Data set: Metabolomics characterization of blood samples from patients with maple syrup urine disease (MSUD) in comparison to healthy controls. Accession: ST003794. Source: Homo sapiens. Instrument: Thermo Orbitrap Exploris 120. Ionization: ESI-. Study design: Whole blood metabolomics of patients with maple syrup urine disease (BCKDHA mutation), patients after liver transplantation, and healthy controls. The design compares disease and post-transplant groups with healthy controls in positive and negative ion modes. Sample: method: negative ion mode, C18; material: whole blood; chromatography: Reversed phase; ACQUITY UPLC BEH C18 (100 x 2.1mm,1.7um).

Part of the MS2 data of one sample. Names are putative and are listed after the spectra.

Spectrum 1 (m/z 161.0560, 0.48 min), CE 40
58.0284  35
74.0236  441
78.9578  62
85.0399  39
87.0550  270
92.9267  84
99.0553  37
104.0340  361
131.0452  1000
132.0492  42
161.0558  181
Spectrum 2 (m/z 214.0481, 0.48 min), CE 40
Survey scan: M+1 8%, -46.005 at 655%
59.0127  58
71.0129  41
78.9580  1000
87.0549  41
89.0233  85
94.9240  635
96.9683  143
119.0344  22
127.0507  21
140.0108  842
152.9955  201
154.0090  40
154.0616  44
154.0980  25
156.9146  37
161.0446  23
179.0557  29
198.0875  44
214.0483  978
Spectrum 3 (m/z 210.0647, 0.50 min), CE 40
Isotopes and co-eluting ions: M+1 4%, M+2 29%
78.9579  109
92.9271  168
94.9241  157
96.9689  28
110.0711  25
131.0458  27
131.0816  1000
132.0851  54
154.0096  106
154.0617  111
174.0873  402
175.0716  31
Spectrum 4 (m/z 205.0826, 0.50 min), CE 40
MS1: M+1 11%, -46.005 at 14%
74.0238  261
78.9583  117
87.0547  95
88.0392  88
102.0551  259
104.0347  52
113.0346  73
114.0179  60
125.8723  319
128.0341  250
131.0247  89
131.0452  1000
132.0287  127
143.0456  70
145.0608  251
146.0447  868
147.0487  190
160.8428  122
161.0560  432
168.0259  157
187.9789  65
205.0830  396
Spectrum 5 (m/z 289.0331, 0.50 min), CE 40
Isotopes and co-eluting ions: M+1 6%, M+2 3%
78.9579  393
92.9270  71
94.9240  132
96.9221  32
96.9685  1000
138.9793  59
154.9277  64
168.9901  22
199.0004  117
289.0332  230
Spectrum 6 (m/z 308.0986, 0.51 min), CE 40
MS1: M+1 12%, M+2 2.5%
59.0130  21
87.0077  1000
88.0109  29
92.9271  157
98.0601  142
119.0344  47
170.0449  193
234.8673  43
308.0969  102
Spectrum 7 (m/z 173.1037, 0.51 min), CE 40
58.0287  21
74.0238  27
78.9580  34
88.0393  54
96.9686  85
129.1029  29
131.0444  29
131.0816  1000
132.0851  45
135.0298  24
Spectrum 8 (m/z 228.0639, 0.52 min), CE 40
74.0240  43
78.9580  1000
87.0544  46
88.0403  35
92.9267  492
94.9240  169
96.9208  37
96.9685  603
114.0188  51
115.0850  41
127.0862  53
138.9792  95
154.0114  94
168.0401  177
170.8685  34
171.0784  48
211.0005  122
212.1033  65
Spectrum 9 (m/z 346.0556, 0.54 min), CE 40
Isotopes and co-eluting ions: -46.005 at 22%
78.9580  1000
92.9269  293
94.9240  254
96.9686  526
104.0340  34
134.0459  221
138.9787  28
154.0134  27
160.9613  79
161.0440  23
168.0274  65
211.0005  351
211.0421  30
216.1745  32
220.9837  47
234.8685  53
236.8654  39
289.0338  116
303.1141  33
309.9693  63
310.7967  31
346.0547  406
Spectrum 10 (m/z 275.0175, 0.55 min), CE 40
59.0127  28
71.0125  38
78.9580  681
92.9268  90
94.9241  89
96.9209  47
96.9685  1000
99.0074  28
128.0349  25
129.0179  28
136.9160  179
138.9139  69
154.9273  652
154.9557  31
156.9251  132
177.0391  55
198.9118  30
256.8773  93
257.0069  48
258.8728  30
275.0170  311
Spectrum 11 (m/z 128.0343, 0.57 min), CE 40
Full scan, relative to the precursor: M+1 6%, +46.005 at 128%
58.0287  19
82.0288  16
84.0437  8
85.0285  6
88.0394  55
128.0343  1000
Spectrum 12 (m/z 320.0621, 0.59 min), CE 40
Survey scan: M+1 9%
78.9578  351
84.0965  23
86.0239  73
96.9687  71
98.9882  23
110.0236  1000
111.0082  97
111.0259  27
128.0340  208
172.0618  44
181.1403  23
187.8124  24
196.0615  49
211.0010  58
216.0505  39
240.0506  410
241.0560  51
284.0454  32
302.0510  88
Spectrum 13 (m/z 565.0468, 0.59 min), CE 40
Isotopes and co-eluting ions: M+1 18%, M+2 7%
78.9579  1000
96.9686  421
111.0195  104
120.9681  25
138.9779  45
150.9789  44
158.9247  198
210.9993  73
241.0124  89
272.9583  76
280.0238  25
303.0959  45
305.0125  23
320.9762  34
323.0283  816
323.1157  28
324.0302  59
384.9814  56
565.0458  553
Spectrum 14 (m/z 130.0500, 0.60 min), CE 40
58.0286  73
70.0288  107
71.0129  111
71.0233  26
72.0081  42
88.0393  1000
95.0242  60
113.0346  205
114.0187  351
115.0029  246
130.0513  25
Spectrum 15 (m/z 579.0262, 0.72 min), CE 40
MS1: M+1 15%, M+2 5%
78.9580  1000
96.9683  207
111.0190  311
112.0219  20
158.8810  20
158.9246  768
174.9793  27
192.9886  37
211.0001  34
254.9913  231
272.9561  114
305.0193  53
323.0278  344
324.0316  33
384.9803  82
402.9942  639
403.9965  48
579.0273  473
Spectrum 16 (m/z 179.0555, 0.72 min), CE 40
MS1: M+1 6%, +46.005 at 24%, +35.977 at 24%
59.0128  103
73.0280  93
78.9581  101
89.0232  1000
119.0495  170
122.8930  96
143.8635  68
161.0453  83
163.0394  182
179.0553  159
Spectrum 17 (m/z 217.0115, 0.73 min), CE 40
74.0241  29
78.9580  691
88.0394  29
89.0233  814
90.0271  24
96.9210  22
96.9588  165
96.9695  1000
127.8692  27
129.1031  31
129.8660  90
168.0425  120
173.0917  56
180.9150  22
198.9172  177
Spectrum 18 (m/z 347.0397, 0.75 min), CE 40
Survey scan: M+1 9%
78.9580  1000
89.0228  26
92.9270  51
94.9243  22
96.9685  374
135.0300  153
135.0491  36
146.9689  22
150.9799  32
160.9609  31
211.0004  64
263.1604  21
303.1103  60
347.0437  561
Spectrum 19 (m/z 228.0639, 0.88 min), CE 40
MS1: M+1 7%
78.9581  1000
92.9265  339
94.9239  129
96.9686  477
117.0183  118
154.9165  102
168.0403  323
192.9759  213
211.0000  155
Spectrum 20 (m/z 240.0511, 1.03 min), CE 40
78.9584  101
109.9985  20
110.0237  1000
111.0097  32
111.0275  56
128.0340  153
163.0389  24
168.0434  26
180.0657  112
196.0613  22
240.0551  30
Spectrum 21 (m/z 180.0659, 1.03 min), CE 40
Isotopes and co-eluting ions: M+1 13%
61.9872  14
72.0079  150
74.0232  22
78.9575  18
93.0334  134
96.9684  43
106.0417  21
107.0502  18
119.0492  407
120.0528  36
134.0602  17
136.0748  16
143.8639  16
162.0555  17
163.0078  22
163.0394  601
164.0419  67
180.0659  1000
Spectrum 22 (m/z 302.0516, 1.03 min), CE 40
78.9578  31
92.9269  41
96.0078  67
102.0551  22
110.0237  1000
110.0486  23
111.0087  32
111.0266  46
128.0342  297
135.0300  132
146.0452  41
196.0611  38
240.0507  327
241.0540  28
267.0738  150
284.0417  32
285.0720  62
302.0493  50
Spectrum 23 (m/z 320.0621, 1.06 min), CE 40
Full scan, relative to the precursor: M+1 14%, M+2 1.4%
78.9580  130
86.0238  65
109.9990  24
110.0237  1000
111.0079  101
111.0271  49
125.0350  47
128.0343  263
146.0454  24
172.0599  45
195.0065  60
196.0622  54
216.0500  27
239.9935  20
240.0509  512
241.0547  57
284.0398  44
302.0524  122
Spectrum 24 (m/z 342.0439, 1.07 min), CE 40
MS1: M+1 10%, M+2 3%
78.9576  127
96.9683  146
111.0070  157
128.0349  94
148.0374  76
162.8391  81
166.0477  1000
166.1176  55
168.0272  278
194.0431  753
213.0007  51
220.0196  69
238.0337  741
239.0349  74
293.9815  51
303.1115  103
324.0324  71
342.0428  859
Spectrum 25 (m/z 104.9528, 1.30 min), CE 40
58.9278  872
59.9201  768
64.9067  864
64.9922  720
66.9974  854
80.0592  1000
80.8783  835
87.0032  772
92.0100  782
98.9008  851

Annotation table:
1 (161.0560): Composition C5H9N2O4-; not identified further. Class: Carboxylic acids and derivatives. Estimated probability 0.95.
Peaks:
74.0236 C2H4NO2- (loss of C3H5NO2)
87.0550 C3H7N2O- (loss of C2H2O3)
104.0340 C3H6NO3- (loss of C2H3NO)
131.0452 C4H7N2O3- (loss of CH2O)
161.0558 precursor
2 (214.0481): Composition C5H13NO6P-; not identified further. Class: Glycerophospholipids. Estimated probability 1.00.
Peaks:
59.0127 C2H3O2-
71.0129 C3H3O2-
78.9580 O3P-
89.0233 C3H5O3-
96.9683 H2O4P-
140.0108 C2H7NO4P- (loss of C3H6O2)
152.9955 C3H6O5P- (loss of C2H7NO)
214.0483 precursor
3 (210.0647): Citrulline, NC(=O)NCCCC(N)C(=O)O; C6H13N3O3, [M+Cl]-. No standard was run. Class: Carboxylic acids and derivatives. Estimated probability 0.98.
Chance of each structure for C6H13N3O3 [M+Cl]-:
Citrulline, NC(=O)NCCCC(N)C(=O)O 0.98
none of these 0.02
Peaks:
78.9579 CClO2-
131.0816 C5H11N2O2- (loss of CH2ClNO)
174.0873 C6H12N3O3- (loss of HCl)
4 (205.0826): Composition C7H13N2O5-; not identified further. Class: Carboxylic acids and derivatives.
Peaks:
74.0238 C2H4NO2-
88.0392 C3H6NO2-
102.0551 C4H8NO2-
104.0347 C3H6NO3-
113.0346 C4H5N2O2- (loss of C3H8O3)
114.0179 C4H4NO3- (loss of C3H9NO2)
128.0341 C5H6NO3- (loss of C2H7NO2)
131.0452 C4H7N2O3- (loss of C3H6O2)
132.0287 C4H6NO4- (loss of C3H7NO)
143.0456 C5H7N2O3- (loss of C2H6O2)
145.0608 C5H9N2O3- (loss of C2H4O2)
146.0447 C5H8NO4- (loss of C2H5NO)
161.0560 C5H9N2O4- (loss of C2H4O)
205.0830 precursor
5 (289.0331): Ion C7H14O10P-, likely [M-H]- of C7H15O10P; structure open. Class: Organooxygen compounds.
Chance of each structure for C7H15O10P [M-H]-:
O=CC(O)C(O)C(O)C(O)C(O)COP(=O)(O)O 0.11
O=P(O)(O)OCC1OC(O)(CO)C(O)C(O)C1O 0.06
none of these 0.83
Peaks:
78.9579 O3P-
96.9685 H2O4P-
138.9793 C2H4O5P-
199.0004 C4H8O7P- (loss of C3H6O3)
289.0332 precursor
6 (308.0986): C11H19NO9, seen as [M-H]-. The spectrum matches N-acetylneuraminate, CC(=O)NC1C(O)CC(O)(C(=O)O)OC1C(O)C(O)CO (MSI level 2). Ambiguous: Aceneuramic acid (CC(=O)NC(C(O)CC(=O)C(=O)O)C(O)C(O)C(O)CO) fits too. (Organic oxygen compounds > Organooxygen compounds).
Peaks:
59.0130 C2H3O2-
87.0077 C3H3O3-
98.0601 C5H8NO-
119.0344 C4H7O4-
170.0449 C7H8NO4-
308.0969 precursor
7 (173.1037): Ion C6H13N4O2-, likely [M-H]- of C6H14N4O2; structure open. Class: Carboxylic acids and derivatives.
Chance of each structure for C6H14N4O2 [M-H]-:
Arginine, NC(N)=NCCCC(N)C(=O)O 0.43
3-amino-5-(diaminomethylideneamino)pentanoic acid, N=C(N)NCCC(N)CC(=O)O 0.04
2-amino-4-[carbamimidoyl(methyl)amino]butanoic acid, CN(CCC(N)C(=O)O)C(=N)N 0.03
none of these 0.50
Peaks:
88.0393 C3H6NO2- (loss of C3H7N3)
131.0816 C5H11N2O2- (loss of CH2N2)
8 (228.0639): Composition C6H15NO6P-; not identified further. Class: Organic phosphoric acids and derivatives.
Peaks:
74.0240 C2H4NO2-
78.9580 O3P-
96.9685 H2O4P-
114.0188 C4H4NO3-
138.9792 C2H4O5P- (loss of C4H11NO)
9 (346.0556): Composition C10H13N5O7P-; not identified further. Class: Purine nucleotides.
Peaks:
78.9580 O3P-
96.9686 H2O4P-
220.9837 C6H6O7P-
346.0547 precursor
10 (275.0175): Composition C6H12O10P-; not identified further. Class: Organooxygen compounds.
Peaks:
78.9580 O3P-
96.9685 H2O4P-
177.0391 C6H9O6- (loss of H3PO4)
275.0170 precursor
11 (128.0343): Composition C5H6NO3-; not identified further.
Peaks:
58.0287 C2H4NO- (loss of C3H2O2)
82.0288 C4H4NO- (loss of CH2O2)
85.0285 C4H5O2- (loss of HNCO)
128.0343 precursor
12 (320.0621): Ion C11H14NO10-, likely [M-H]- of C11H15NO10; structure open. Class: Carboxylic acids and derivatives. Estimated probability 0.97.
Chance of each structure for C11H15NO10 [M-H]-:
O=C(O)CCC(NC(=O)CC(O)(CC(=O)O)C(=O)O)C(=O)O 0.47
O=C(O)CCC(NC(=O)C(O)(CC(=O)O)CC(=O)O)C(=O)O 0.30
none of these 0.23
Peaks:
86.0239 C3H4NO2-
110.0236 C5H4NO2-
111.0082 C5H3O3-
128.0340 C5H6NO3-
240.0506 C10H10NO6- (loss of CH4O4)
13 (565.0468): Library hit: Uridine diphosphate glucose; C15H24N2O17P2; [M-H]-; O=c1nc(O)ccn1C1OC(COP(=O)(O)OP(=O)(O)OC2OC(CO)C(O)C(O)C2O)C(O)C1O. Stereochemistry is not determined. Belongs to Nucleosides, nucleotides, and analogues > Pyrimidine nucleotides.
Peaks:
78.9579 O3P-
96.9686 H2O4P-
111.0195 C4H3N2O2-
120.9681 C2H2O4P-
150.9789 C3H4O5P-
210.9993 C5H8O7P-
320.9762 C6H11O11P2-
323.0283 C7H17O10P2-
384.9814 C9H11N2O11P2-
565.0458 precursor
14 (130.0500): Composition C5H8NO3-; not identified further.
Peaks:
58.0286 C2H4NO- (loss of C3H4O2)
70.0288 C3H4NO- (loss of C2H4O2)
71.0129 C3H3O2- (loss of C2H5NO)
72.0081 C2H2NO2- (loss of C3H6O)
88.0393 C3H6NO2- (loss of C2H2O)
114.0187 C4H4NO3- (loss of CH4)
130.0513 precursor
15 (579.0262): [M-H]-, C15H22N2O18P2, O=C(O)C1OC(OP(=O)(O)OP(=O)(O)OCC2OC(n3ccc(=O)[nH]c3=O)C(O)C2O)C(O)C(O)C1O, Uridine 5'-diphosphoglucuronic acid [level 2] Regioisomers cannot be ruled out by MS2. Class: Nucleosides, nucleotides, and analogues > Pyrimidine nucleotides.
Peaks:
78.9580 O3P-
96.9683 H2O4P-
111.0190 C4H3N2O2-
174.9793 C5H4O5P-
192.9886 C5H6O6P-
211.0001 C5H8O7P-
305.0193 C14H10O6P-
323.0278 C7H17O10P2-
579.0273 precursor
16 (179.0555): Composition C6H11O6-; not identified further. Estimated probability 0.90.
Peaks:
59.0128 C2H3O2-
73.0280 C3H5O2-
89.0232 C3H5O3- (loss of C3H6O3)
161.0453 C6H9O5- (loss of H2O)
179.0553 precursor
17 (217.0115): Composition C4H10O8P-; not identified further. Class: Organic phosphoric acids and derivatives.
Peaks:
78.9580 O3P-
89.0233 C3H5O3-
96.9695 H2O4P-
18 (347.0397): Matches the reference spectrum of Inosine-5'-monophosphate. Formula C10H13N4O8P, ion [M-H]-, structure O=c1[nH]cnc2c1ncn2C1OC(COP(=O)(O)O)C(O)C1O. Belongs to Nucleosides, nucleotides, and analogues > Purine nucleotides.
Peaks:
78.9580 O3P- metaphosphate
96.9685 H2O4P- dihydrogen phosphate
135.0300 C5H3N4O-
19 (228.0639): Composition C6H15NO6P-; not identified further. Class: Organic phosphoric acids and derivatives. Estimated probability 1.00.
Peaks:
78.9581 O3P-
96.9686 H2O4P-
20 (240.0511): Composition C10H10NO6-; not identified further. May be an in-source fragment of 22.
Peaks:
110.0237 C5H4NO2-
128.0340 C5H6NO3-
21 (180.0659): [M-H]- of Tyrosine (C9H11NO3); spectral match. NC(Cc1ccc(O)cc1)C(=O)O. Compound class: Organic acids and derivatives > Carboxylic acids and derivatives.
Peaks:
72.0079 C2H2NO2-
93.0334 C6H5O- (loss of C3H5NO2)
107.0502 C7H7O- (loss of C2H3NO2)
119.0492 C8H7O- (loss of CH3NO2)
134.0602 C8H8NO- (loss of CH2O2)
136.0748 C8H10NO- (loss of CO2)
162.0555 C9H8NO2- (loss of H2O)
163.0394 C9H7O3- (loss of NH3)
180.0659 precursor
22 (302.0516): Composition C11H12NO9-; not identified further. Another ion of the same compound would help confirm this.
Peaks:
96.0078 C4H2NO2-
110.0237 C5H4NO2-
128.0342 C5H6NO3-
146.0452 C5H8NO4-
302.0493 precursor
23 (320.0621): Ion C11H14NO10-, likely [M-H]- of C11H15NO10; structure open. Class: Carboxylic acids and derivatives.
Chance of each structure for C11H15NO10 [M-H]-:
O=C(O)CCC(NC(=O)CC(O)(CC(=O)O)C(=O)O)C(=O)O 0.47
O=C(O)CCC(NC(=O)C(O)(CC(=O)O)CC(=O)O)C(=O)O 0.30
none of these 0.23
Peaks:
86.0238 C3H4NO2-
110.0237 C5H4NO2-
111.0079 C5H3O3-
128.0343 C5H6NO3-
172.0599 C7H10NO4-
284.0398 C11H10NO8- (loss of 2 H2O)
24 (342.0439): Ion C11H13NNaO10-, likely [M+Na-2H]- of C11H15NO10; structure open. Class: Carboxylic acids and derivatives. Another ion of the same compound would help confirm this. Estimated probability 0.93.
Peaks:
111.0070 C5H3O3-
128.0349 C5H6NO3-
148.0374 C6H7NNaO2-
166.0477 C6H9NNaO3-
168.0272 C5H7NNaO4-
213.0007 C6H6NaO7-
238.0337 C10H8NO6-
324.0324 C11H11NNaO9- (loss of H2O)
342.0428 precursor
25 (104.9528): Not annotated.
